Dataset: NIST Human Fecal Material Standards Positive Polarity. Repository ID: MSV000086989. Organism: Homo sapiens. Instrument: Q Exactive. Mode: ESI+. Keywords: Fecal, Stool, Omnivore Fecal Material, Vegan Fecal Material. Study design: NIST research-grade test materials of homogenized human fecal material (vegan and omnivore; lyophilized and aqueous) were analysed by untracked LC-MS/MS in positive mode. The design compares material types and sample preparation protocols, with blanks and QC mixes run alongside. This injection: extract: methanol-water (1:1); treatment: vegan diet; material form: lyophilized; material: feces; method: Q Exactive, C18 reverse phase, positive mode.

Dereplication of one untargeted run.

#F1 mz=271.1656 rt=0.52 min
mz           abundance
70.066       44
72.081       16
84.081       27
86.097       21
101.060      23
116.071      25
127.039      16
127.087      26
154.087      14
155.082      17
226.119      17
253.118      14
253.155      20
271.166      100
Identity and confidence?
Ion formula probably C13H23N2O4+. Another ion of the same compound would help confirm this.

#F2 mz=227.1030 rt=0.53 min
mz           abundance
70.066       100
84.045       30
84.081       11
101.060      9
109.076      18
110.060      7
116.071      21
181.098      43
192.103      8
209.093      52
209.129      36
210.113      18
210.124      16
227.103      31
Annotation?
Ion formula C10H15N2O4+; adduct and structure open.

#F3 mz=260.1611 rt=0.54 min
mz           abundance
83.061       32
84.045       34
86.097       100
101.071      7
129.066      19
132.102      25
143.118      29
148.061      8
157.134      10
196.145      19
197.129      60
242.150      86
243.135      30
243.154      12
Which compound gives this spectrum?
C11H22N3O4+; most likely C11H21N3O4 as [M+H]+. No structure assigned.
Ranked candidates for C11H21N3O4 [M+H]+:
  Gln-Ile, CCC(C)C(NC(=O)C(N)CCC(N)=O)C(=O)O (10%)
  Gln-Leu, CC(C)CC(NC(=O)C(N)CCC(N)=O)C(=O)O (6%)
  something else (84%)
